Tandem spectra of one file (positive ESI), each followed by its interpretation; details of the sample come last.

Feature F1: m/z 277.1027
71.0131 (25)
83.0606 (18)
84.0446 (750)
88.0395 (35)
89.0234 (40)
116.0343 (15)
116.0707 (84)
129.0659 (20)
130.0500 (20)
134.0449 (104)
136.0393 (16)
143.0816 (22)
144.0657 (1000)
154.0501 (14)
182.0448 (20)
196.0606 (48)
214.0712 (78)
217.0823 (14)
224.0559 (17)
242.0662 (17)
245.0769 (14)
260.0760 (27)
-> Level 3: related to the [M+H]+ ion of EDDS, O=C(O)CC(NCCNC(CC(=O)O)C(=O)O)C(=O)O, with -O (-15.9949 Da). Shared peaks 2, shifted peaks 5. Ion C10H17N2O7+, neutral C10H16N2O7. The scaffold is a hypothesis. It comes off at 3.8 min.
Peaks:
- 84.0446: C4H6NO+
- 88.0395: C3H6NO2+
- 116.0707: C5H10NO2+
- 134.0449: C4H8NO4+
- 144.0657: C6H10NO3+

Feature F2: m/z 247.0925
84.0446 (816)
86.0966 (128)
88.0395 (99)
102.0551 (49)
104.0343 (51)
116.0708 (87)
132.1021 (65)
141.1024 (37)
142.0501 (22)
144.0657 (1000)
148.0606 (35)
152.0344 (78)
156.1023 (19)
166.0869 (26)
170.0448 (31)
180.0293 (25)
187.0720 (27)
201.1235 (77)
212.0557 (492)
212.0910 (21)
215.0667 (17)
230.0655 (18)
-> C9H15N2O6+; most likely C9H14N2O6 as [M+H]+. No structure assigned. Likely class: Carboxylic acids and derivatives. Estimated probability 0.95. It comes off at 3.9 min.
Peaks:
- 84.0446: C4H6NO+
- 86.0966: C5H12N+
- 88.0395: C3H6NO2+
- 102.0551: C4H8NO2+
- 104.0343: C3H6NO3+
- 116.0708: C5H10NO2+
- 132.1021: C6H14NO2+
- 144.0657: C6H10NO3+
- 152.0344: C7H6NO3+ loss of C2H9NO3
- 212.0557: C9H10NO5+ loss of H2O + NH3

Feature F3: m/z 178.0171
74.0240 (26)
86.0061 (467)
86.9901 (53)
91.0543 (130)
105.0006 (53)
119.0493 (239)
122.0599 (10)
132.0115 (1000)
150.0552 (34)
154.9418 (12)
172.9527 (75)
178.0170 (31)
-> Composition C5H8NO4S+; not identified further. Likely class: Carboxylic acids and derivatives. Estimated probability 1.00. It comes off at 4.5 min.
Peaks:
- 86.0061: C3H4NS+ loss of C2H4O4
- 86.9901: C3H3OS+ loss of C2H5NO3
- 105.0006: C3H5O2S+ loss of C2H3NO2
- 132.0115: C4H6NO2S+ loss of CH2O2
- 178.0170: C5H8NO4S+ precursor

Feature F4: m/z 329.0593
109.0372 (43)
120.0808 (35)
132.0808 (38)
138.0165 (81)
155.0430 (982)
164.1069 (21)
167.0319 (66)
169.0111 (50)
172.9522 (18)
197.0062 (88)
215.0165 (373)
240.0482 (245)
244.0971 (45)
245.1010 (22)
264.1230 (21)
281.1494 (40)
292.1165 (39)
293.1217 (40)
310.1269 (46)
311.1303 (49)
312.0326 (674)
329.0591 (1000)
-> C10H14N2NaO9+; most likely C10H14N2O9 as [M+Na]+. No structure assigned. Likely class: Carboxylic acids and derivatives. Estimated probability 0.98. It comes off at 5.9 min.
Peaks:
- 109.0372: C3H6N2NaO+
- 138.0165: C4H5NNaO3+
- 155.0430: C4H8N2NaO3+
- 167.0319: C6H8NaO4+
- 169.0111: C5H6NaO5+
- 197.0062: C6H6NaO6+
- 215.0165: C6H8NaO7+
- 240.0482: C8H11NNaO6+ loss of C2H3NO3
- 312.0326: C10H11NNaO9+ loss of NH3
- 329.0591: C10H14N2NaO9+ precursor

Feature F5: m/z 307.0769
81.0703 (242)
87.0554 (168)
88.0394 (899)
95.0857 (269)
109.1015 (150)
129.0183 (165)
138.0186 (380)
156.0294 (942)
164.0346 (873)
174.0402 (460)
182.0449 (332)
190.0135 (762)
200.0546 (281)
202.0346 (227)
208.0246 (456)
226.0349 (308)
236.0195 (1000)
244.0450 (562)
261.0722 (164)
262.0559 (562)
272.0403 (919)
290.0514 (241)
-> Tentative composition C10H15N2O9+. Estimated probability 0.83. It comes off at 5.9 min.
Peaks:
- 81.0703: C6H9+
- 87.0554: C3H7N2O+
- 88.0394: C3H6NO2+
- 95.0857: C7H11+
- 109.1015: C8H13+
- 129.0183: C5H5O4+
- 138.0186: C6H4NO3+
- 156.0294: C6H6NO4+
- 164.0346: C8H6NO3+
- 174.0402: C6H8NO5+
- 182.0449: C8H8NO4+
- 202.0346: C7H8NO6+
- 208.0246: C9H6NO5+ loss of CH9NO4
- 226.0349: C9H8NO6+ loss of CH7NO3
- 236.0195: C10H6NO6+ loss of H9NO3
- 244.0450: C9H10NO7+ loss of CH5NO2
- 261.0722: C9H13N2O7+ loss of CH2O2
- 262.0559: C9H12NO8+ loss of CH3NO
- 272.0403: C10H10NO8+ loss of H2O + NH3
- 290.0514: C10H12NO9+ loss of NH3

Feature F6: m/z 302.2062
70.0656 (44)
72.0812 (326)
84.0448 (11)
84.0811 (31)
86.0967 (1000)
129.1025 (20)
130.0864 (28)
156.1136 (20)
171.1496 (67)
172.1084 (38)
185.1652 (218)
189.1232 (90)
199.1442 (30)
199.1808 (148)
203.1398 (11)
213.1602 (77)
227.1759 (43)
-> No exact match. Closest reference: H-Leu-Ile-OH, CCC(C)C(NC(=O)C(N)CC(C)C)C(=O)O ([M+H]+ 245.1860), shifted by +57.0215 (+C2H3NO). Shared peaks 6, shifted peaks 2. Ion C14H28N3O4+, neutral C14H27N3O4. The link is tentative. It comes off at 7.5 min.
Peaks:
- 70.0656: C4H8N+
- 72.0812: C4H10N+
- 84.0811: C5H10N+
- 86.0967: C5H12N+
- 129.1025: C6H13N2O+
- 185.1652: C10H21N2O+
- 189.1232: C8H17N2O3+
- 199.1808: C11H23N2O+
- 203.1398: C9H19N2O3+ loss of C5H9NO

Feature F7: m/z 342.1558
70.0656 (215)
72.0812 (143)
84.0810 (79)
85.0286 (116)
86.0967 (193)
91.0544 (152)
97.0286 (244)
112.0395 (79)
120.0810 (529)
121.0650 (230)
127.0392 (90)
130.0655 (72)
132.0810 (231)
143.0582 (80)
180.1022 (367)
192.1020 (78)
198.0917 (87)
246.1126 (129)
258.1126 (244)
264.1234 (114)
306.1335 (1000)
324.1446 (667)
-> C16H24NO7+; most likely C16H23NO7 as [M+H]+. No structure assigned. Likely class: Carboxylic acids and derivatives. Estimated probability 0.97. It comes off at 7.6 min.
Peaks:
- 70.0656: C4H8N+
- 72.0812: C4H10N+
- 84.0810: C5H10N+
- 85.0286: C4H5O2+
- 86.0967: C5H12N+
- 91.0544: C7H7+
- 97.0286: C5H5O2+
- 112.0395: C5H6NO2+
- 120.0810: C8H10N+
- 121.0650: C8H9O+
- 127.0392: C6H7O3+
- 130.0655: C9H8N+
- 132.0810: C9H10N+
- 180.1022: C10H14NO2+
- 192.1020: C11H14NO2+
- 198.0917: C13H12NO+
- 246.1126: C14H16NO3+ loss of C2H8O4
- 258.1126: C15H16NO3+ loss of CH8O4
- 264.1234: C14H18NO4+ loss of C2H6O3
- 306.1335: C16H20NO5+ loss of 2 H2O
- 324.1446: C16H22NO6+ loss of H2O
Chance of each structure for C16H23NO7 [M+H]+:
- COC(=O)C(Cc1ccccc1)NCC(=O)C(O)C(O)C(O)CO (20%)
- COC(=O)C(Cc1ccccc1)NCC1(O)OC(CO)C(O)C1O (in silico) (6%)
- none of these (74%)

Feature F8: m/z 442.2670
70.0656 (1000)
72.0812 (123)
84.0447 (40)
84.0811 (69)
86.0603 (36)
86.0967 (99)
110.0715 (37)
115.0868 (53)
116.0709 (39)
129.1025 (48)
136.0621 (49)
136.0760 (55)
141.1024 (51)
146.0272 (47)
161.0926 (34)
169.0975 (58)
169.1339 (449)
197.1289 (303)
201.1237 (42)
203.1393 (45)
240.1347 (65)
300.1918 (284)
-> C20H36N5O6+; most likely C20H35N5O6 as [M+H]+. No structure assigned. Likely class: Polypeptides. Estimated probability 0.96. It comes off at 7.7 min.
Peaks:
- 70.0656: C4H8N+
- 72.0812: C4H10N+
- 84.0447: C4H6NO+
- 84.0811: C5H10N+
- 86.0967: C5H12N+
- 115.0868: C5H11N2O+
- 129.1025: C6H13N2O+
- 136.0621: C5H6N5+
- 136.0760: C8H10NO+
- 141.1024: C7H13N2O+
- 169.0975: C8H13N2O2+
- 169.1339: C9H17N2O+
- 197.1289: C10H17N2O2+
- 201.1237: C9H17N2O3+
- 203.1393: C9H19N2O3+
- 240.1347: C11H18N3O3+
- 300.1918: C14H26N3O4+

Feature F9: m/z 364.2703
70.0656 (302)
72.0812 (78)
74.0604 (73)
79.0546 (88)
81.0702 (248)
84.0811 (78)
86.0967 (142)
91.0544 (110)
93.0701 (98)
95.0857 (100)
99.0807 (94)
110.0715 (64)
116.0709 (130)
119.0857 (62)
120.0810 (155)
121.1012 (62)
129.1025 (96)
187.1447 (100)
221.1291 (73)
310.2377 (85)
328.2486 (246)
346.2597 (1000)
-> C18H38NO6+; most likely C18H37NO6 as [M+H]+. No structure assigned. Estimated probability 0.95. It comes off at 7.7 min.
Peaks:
- 70.0656: C4H8N+
- 72.0812: C4H10N+
- 74.0604: C3H8NO+
- 79.0546: C6H7+
- 81.0702: C6H9+
- 84.0811: C5H10N+
- 86.0967: C5H12N+
- 91.0544: C7H7+
- 93.0701: C7H9+
- 95.0857: C7H11+
- 99.0807: C6H11O+
- 116.0709: C5H10NO2+
- 119.0857: C9H11+
- 120.0810: C8H10N+
- 121.1012: C9H13+
- 310.2377: C18H32NO3+ loss of 3 H2O
- 328.2486: C18H34NO4+ loss of 2 H2O
- 346.2597: C18H36NO5+ loss of H2O

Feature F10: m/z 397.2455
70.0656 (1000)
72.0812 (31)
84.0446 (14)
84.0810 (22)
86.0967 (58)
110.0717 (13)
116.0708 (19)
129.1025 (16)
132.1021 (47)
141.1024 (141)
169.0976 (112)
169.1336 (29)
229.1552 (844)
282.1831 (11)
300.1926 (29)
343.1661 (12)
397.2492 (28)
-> C19H33N4O5+; most likely C19H32N4O5 as [M+H]+. No structure assigned. Estimated probability 0.99. It comes off at 7.8 min.
Peaks:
- 70.0656: C4H8N+
- 86.0967: C5H12N+
- 132.1021: C6H14NO2+
- 141.1024: C7H13N2O+
- 169.0976: C8H13N2O2+
- 229.1552: C11H21N2O3+
- 397.2492: C19H33N4O5+ precursor
Chance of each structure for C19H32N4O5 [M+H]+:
- CCC(C)C(NC(=O)C1CCCN1C(=O)C(C)NC(=O)C1CCCN1)C(=O)O (in silico) (9%)
- CC(C)CC(NC(=O)C1CCCN1C(=O)C(C)NC(=O)C1CCCN1)C(=O)O (in silico) (3%)
- none of these (88%)

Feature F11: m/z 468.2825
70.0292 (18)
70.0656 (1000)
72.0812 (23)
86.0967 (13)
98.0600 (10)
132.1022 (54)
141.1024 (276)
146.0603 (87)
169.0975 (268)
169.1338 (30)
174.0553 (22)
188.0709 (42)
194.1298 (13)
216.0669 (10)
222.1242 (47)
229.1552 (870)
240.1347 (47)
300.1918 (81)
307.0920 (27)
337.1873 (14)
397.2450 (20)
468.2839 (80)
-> C22H38N5O6+; most likely C22H37N5O6 as [M+H]+. No structure assigned. Likely class: Polypeptides. Estimated probability 0.96. It comes off at 7.8 min.
Peaks:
- 70.0656: C4H8N+
- 132.1022: C6H14NO2+
- 141.1024: C7H13N2O+
- 146.0603: C9H8NO+
- 169.0975: C8H13N2O2+
- 188.0709: C11H10NO2+
- 222.1242: C11H16N3O2+
- 229.1552: C11H21N2O3+
- 240.1347: C11H18N3O3+
- 300.1918: C14H26N3O4+
- 468.2839: C22H38N5O6+ precursor
Chance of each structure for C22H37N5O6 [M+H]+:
- CC(C)CC(NC(=O)C1CCCN1C(=O)C(C)NC(=O)C1CCCN1C(=O)C(C)N)C(=O)O (in silico) (12%)
- none of these (88%)

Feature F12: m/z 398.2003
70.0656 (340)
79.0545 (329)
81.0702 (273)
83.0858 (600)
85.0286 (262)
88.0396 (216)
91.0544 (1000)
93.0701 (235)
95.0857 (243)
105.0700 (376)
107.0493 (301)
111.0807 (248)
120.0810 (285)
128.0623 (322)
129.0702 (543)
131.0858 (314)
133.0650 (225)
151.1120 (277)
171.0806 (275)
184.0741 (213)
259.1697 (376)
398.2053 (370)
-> Composition C20H32NO5S+; not identified further. Estimated probability 0.94. It comes off at 8.0 min.
Peaks:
- 70.0656: C4H8N+
- 79.0545: C6H7+
- 81.0702: C6H9+
- 83.0858: C6H11+
- 85.0286: C4H5O2+
- 88.0396: C3H6NO2+
- 91.0544: C7H7+
- 93.0701: C7H9+
- 95.0857: C7H11+
- 105.0700: C8H9+
- 107.0493: C7H7O+
- 111.0807: C7H11O+
- 120.0810: C8H10N+
- 128.0623: C10H8+•
- 129.0702: C10H9+
- 131.0858: C10H11+
- 133.0650: C9H9O+
- 151.1120: C10H15O+
- 171.0806: C12H11O+
- 184.0741: C9H12O4+•
- 259.1697: C17H23O2+

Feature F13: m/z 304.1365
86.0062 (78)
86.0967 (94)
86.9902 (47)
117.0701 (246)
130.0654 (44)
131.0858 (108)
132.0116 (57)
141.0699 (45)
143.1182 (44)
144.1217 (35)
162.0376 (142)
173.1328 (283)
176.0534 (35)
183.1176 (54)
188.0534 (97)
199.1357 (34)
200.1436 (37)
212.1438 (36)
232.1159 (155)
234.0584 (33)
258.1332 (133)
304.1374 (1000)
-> Composition C17H22NO2S+; not identified further. Estimated probability 0.98. It comes off at 8.0 min.
Peaks:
- 86.0062: C3H4NS+
- 86.0967: C5H12N+
- 86.9902: C3H3OS+
- 117.0701: C9H9+
- 130.0654: C9H8N+
- 131.0858: C10H11+
- 132.0116: C4H6NO2S+
- 141.0699: C11H9+
- 162.0376: C9H8NS+
- 173.1328: C13H17+
- 176.0534: C10H10NS+
- 183.1176: C14H15+
- 188.0534: C11H10NS+
- 199.1357: C14H17N+•
- 200.1436: C14H18N+
- 212.1438: C15H18N+ loss of C2H4O2S
- 232.1159: C14H18NS+ loss of C3H4O2
- 234.0584: C12H12NO2S+ loss of C5H10
- 304.1374: C17H22NO2S+ precursor

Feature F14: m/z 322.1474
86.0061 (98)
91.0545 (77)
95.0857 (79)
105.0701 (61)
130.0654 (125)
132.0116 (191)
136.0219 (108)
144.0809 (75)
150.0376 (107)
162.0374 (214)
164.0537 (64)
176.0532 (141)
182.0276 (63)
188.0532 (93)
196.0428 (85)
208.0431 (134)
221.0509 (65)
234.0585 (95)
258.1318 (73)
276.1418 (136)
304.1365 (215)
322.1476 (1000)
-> Composition C17H24NO3S+; not identified further. Likely class: Carboxylic acids and derivatives. Estimated probability 0.98. It comes off at 8.2 min.
Peaks:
- 86.0061: C3H4NS+
- 91.0545: C7H7+
- 95.0857: C7H11+
- 105.0701: C8H9+
- 130.0654: C9H8N+
- 132.0116: C4H6NO2S+
- 136.0219: C7H6NS+
- 144.0809: C10H10N+
- 150.0376: C8H8NS+
- 162.0374: C9H8NS+
- 164.0537: C9H10NS+
- 176.0532: C10H10NS+
- 182.0276: C8H8NO2S+
- 188.0532: C11H10NS+
- 196.0428: C9H10NO2S+
- 208.0431: C10H10NO2S+
- 221.0509: C11H11NO2S+•
- 234.0585: C12H12NO2S+ loss of C5H12O
- 258.1318: C16H20NS+ loss of CH2O2 + H2O
- 276.1418: C16H22NOS+ loss of CH2O2
- 304.1365: C17H22NO2S+ loss of H2O
- 322.1476: C17H24NO3S+ precursor

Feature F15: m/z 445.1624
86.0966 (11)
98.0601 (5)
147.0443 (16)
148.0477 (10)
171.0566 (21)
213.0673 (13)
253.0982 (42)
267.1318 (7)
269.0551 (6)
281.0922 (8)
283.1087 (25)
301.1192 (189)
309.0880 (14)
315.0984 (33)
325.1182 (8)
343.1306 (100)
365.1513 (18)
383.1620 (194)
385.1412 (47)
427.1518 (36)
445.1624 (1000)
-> C17H30N2NaO8S+; most likely C17H30N2O8S as [M+Na]+. No structure assigned. Another ion of the same compound would help confirm this. Estimated probability 0.92. It comes off at 8.2 min.
Peaks:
- 86.0966: C5H12N+
- 147.0443: C9H7O2+
- 171.0566: C5H12N2NaOS+
- 253.0982: C10H18N2NaO2S+
- 283.1087: C11H20N2NaO3S+
- 309.0880: C12H18N2NaO4S+
- 315.0984: C11H20N2NaO5S+
- 343.1306: C13H24N2NaO5S+
- 365.1513: C16H26N2NaO4S+ loss of CH4O4
- 383.1620: C16H28N2NaO5S+ loss of CH2O3
- 385.1412: C15H26N2NaO6S+ loss of C2H4O2
- 427.1518: C17H28N2NaO7S+ loss of H2O
- 445.1624: C17H30N2NaO8S+ precursor

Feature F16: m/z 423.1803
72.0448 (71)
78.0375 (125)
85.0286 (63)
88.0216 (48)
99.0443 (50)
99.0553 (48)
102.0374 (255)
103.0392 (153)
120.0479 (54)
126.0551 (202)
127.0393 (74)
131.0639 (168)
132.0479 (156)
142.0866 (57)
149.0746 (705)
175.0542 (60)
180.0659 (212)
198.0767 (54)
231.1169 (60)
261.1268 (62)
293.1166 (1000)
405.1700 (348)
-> C17H31N2O8S+; most likely C17H30N2O8S as [M+H]+. No structure assigned. Estimated probability 0.99. It comes off at 8.2 min.
Peaks:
- 72.0448: C3H6NO+
- 78.0375: C2H8NS+
- 85.0286: C4H5O2+
- 88.0216: C3H6NS+
- 99.0443: C5H7O2+
- 99.0553: C4H7N2O+
- 102.0374: C4H8NS+
- 103.0392: C4H7O3+
- 120.0479: C4H10NOS+
- 126.0551: C6H8NO2+
- 127.0393: C6H7O3+
- 131.0639: C5H11N2S+
- 132.0479: C5H10NOS+
- 142.0866: C7H12NO2+
- 149.0746: C5H13N2OS+
- 180.0659: C9H10NO3+
- 198.0767: C9H12NO4+
- 231.1169: C10H19N2O2S+
- 261.1268: C11H21N2O3S+
- 293.1166: C11H21N2O5S+
- 405.1700: C17H29N2O7S+ loss of H2O
Chance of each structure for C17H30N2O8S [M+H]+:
- CC(C)(CO)C(O)C(=O)NCCC(=O)NCCSC(=O)CC(O)CCC(=O)O (11%)
- CC(O)(CC(=O)O)CC(=O)SCCNC(=O)CCNC(=O)C(O)C(C)(C)CO (in silico) (5%)
- none of these (84%)

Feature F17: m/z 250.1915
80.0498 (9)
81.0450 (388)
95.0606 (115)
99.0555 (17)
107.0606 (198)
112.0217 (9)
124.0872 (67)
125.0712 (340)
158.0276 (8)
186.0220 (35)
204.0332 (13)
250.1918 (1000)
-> Tentative composition C14H24N3O+. Estimated probability 0.75. It comes off at 8.3 min.
Peaks:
- 81.0450: C4H5N2+
- 95.0606: C5H7N2+
- 99.0555: C4H7N2O+
- 107.0606: C6H7N2+
- 124.0872: C6H10N3+
- 125.0712: C6H9N2O+
- 250.1918: C14H24N3O+ precursor

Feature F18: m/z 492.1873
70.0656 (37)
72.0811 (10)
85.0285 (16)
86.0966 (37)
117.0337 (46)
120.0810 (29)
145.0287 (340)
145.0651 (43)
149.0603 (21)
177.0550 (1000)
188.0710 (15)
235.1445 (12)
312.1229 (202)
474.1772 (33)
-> Composition C24H30NO10+; not identified further. Estimated probability 1.00. It comes off at 8.3 min.
Peaks:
- 117.0337: C8H5O+
- 145.0287: C9H5O2+
- 145.0651: C10H9O+
- 177.0550: C10H9O3+
- 312.1229: C18H18NO4+

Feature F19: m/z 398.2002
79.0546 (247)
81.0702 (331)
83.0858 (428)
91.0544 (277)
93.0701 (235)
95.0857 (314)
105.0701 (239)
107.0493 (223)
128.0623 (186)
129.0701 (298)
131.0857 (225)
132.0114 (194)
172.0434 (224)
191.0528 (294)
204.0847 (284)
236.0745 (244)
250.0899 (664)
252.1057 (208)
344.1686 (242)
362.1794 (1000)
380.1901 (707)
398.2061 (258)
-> Tentative composition C20H32NO5S+. Estimated probability 0.69. It comes off at 8.4 min.
Peaks:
- 79.0546: C6H7+
- 81.0702: C6H9+
- 83.0858: C6H11+
- 91.0544: C7H7+
- 93.0701: C7H9+
- 95.0857: C7H11+
- 105.0701: C8H9+
- 107.0493: C7H7O+
- 128.0623: C10H8+•
- 129.0701: C10H9+
- 131.0857: C10H11+
- 132.0114: C4H6NO2S+
- 172.0434: C7H10NO2S+
- 191.0528: C11H11OS+
- 204.0847: C12H14NS+
- 236.0745: C12H14NO2S+
- 250.0899: C13H16NO2S+
- 252.1057: C13H18NO2S+
- 344.1686: C20H26NO2S+ loss of 3 H2O
- 362.1794: C20H28NO3S+ loss of 2 H2O
- 380.1901: C20H30NO4S+ loss of H2O

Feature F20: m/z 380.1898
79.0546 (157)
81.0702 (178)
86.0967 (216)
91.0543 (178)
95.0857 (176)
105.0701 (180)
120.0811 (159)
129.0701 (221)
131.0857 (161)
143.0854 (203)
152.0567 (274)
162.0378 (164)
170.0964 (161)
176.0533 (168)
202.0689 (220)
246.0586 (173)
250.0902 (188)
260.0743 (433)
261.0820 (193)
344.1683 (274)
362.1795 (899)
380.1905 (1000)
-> Composition C20H30NO4S+; not identified further. Estimated probability 0.92. It comes off at 8.4 min.
Peaks:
- 79.0546: C6H7+
- 81.0702: C6H9+
- 86.0967: C5H12N+
- 91.0543: C7H7+
- 95.0857: C7H11+
- 105.0701: C8H9+
- 120.0811: C8H10N+
- 129.0701: C10H9+
- 131.0857: C10H11+
- 143.0854: C11H11+
- 162.0378: C9H8NS+
- 170.0964: C12H12N+
- 176.0533: C10H10NS+
- 202.0689: C12H12NS+
- 250.0902: C13H16NO2S+
- 261.0820: C14H15NO2S+•
- 344.1683: C20H26NO2S+ loss of 2 H2O
- 362.1795: C20H28NO3S+ loss of H2O
- 380.1905: C20H30NO4S+ precursor

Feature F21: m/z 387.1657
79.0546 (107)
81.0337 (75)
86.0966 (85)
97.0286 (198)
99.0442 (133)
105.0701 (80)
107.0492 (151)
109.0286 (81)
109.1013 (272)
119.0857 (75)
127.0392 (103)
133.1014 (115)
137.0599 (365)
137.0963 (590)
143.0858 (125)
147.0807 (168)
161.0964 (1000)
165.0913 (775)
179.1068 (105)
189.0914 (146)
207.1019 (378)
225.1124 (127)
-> Composition C18H27O9+; not identified further. Estimated probability 1.00. It comes off at 8.5 min.
Peaks:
- 79.0546: C6H7+
- 81.0337: C5H5O+
- 97.0286: C5H5O2+
- 99.0442: C5H7O2+
- 105.0701: C8H9+
- 107.0492: C7H7O+
- 109.0286: C6H5O2+
- 109.1013: C8H13+
- 119.0857: C9H11+
- 127.0392: C6H7O3+
- 133.1014: C10H13+
- 137.0599: C8H9O2+
- 137.0963: C9H13O+
- 143.0858: C11H11+
- 147.0807: C10H11O+
- 161.0964: C11H13O+
- 165.0913: C10H13O2+
- 179.1068: C11H15O2+
- 189.0914: C12H13O2+
- 207.1019: C12H15O3+
- 225.1124: C12H17O4+

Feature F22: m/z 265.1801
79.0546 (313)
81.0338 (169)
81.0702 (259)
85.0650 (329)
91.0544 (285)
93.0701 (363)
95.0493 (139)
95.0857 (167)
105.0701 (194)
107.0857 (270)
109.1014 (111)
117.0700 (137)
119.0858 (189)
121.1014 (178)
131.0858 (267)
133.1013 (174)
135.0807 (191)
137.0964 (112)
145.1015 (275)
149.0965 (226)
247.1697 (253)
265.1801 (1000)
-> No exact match. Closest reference: 8-[3-oxo-2-[(E)-pent-2-enyl]cyclopenten-1-yl]octanoic acid, CCC=CCC1=C(CCCCCCCC(=O)O)CCC1=O ([M+H]+ 293.2111), shifted by -28.0313 (-C2H4). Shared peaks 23, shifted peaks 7. Ion C16H25O3+, neutral C16H24O3. Treat the relationship as a lead only. It comes off at 8.5 min.
Peaks:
- 79.0546: C6H7+
- 81.0338: C5H5O+
- 81.0702: C6H9+
- 91.0544: C7H7+
- 93.0701: C7H9+
- 95.0493: C6H7O+
- 95.0857: C7H11+
- 105.0701: C8H9+
- 107.0857: C8H11+
- 109.1014: C8H13+
- 117.0700: C9H9+
- 119.0858: C9H11+
- 121.1014: C9H13+
- 131.0858: C10H11+
- 133.1013: C10H13+
- 135.0807: C9H11O+
- 137.0964: C9H13O+
- 145.1015: C11H13+
- 149.0965: C10H13O+
- 247.1697: C16H23O2+ loss of H2O
- 265.1801: C16H25O3+ precursor

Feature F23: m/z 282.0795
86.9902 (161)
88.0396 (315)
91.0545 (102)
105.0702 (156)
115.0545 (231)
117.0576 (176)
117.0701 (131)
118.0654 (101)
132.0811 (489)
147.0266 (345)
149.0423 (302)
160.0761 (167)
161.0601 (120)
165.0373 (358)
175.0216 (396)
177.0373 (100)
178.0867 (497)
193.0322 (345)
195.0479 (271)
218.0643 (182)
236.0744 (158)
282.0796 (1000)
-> Tentative composition C13H16NO4S+. Estimated probability 0.78. It comes off at 8.5 min.
Peaks:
- 86.9902: C3H3OS+
- 88.0396: C3H6NO2+
- 91.0545: C7H7+
- 105.0702: C8H9+
- 115.0545: C9H7+
- 117.0576: C8H7N+•
- 117.0701: C9H9+
- 118.0654: C8H8N+
- 132.0811: C9H10N+
- 147.0266: C9H7S+
- 149.0423: C9H9S+
- 160.0761: C10H10NO+
- 161.0601: C10H9O2+
- 165.0373: C9H9OS+
- 175.0216: C10H7OS+
- 177.0373: C10H9OS+
- 178.0867: C10H12NO2+
- 193.0322: C10H9O2S+ loss of C3H7NO2
- 195.0479: C10H11O2S+ loss of C3H5NO2
- 218.0643: C12H12NOS+ loss of CH2O2 + H2O
- 236.0744: C12H14NO2S+ loss of CH2O2
- 282.0796: C13H16NO4S+ precursor

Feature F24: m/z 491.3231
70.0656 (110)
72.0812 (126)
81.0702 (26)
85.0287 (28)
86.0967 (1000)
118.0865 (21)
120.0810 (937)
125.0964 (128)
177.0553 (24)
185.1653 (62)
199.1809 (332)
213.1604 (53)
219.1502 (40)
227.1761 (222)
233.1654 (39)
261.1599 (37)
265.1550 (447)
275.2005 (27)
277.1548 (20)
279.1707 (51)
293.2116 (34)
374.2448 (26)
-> C26H43N4O5+; most likely C26H42N4O5 as [M+H]+. No structure assigned. Likely class: Polypeptides. Estimated probability 0.96. It comes off at 8.6 min.
Peaks:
- 70.0656: C4H8N+
- 72.0812: C4H10N+
- 86.0967: C5H12N+
- 120.0810: C8H10N+
- 125.0964: C8H13O+
- 185.1653: C10H21N2O+
- 199.1809: C11H23N2O+
- 213.1604: C11H21N2O2+
- 219.1502: C13H19N2O+
- 227.1761: C12H23N2O2+
- 265.1550: C14H21N2O3+
- 279.1707: C15H23N2O3+
Chance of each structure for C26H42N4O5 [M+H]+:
- CC(C)CC(N)C(=O)NC(CC(C)C)C(=O)NC(C(=O)NC(Cc1ccccc1)C(=O)O)C(C)C (12%)
- CCC(C)C(NC(=O)C(N)CC(C)C)C(=O)NC(C(=O)NC(Cc1ccccc1)C(=O)O)C(C)C (in silico) (3%)
- none of these (85%)

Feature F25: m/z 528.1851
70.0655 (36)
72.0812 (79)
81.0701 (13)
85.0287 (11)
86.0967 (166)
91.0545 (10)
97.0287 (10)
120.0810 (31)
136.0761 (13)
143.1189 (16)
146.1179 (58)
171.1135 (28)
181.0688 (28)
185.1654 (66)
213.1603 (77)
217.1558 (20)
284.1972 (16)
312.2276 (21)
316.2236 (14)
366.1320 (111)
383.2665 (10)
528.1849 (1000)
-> C25H31NNaO10+; most likely C25H31NO10 as [M+Na]+. No structure assigned. Likely class: Organooxygen compounds. Another ion of the same compound would help confirm this. Estimated probability 0.90. It comes off at 8.7 min.
Peaks:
- 70.0655: C4H8N+
- 72.0812: C4H10N+
- 81.0701: C6H9+
- 85.0287: C4H5O2+
- 86.0967: C5H12N+
- 91.0545: C7H7+
- 97.0287: C5H5O2+
- 120.0810: C8H10N+
- 136.0761: C8H10NO+
- 146.1179: C7H16NO2+
- 217.1558: C13H22NaO+
- 366.1320: C19H21NNaO5+
- 528.1849: C25H31NNaO10+ precursor

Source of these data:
Species named by the depositors: Solanum lycopersicum
Mass spectrometer: Q Exactive
This injection: extract: methanol-water (1:1); method: Scherzo column, positive ESI, Q Exactive
Dataset: Tomato Endophyte Positive Mode
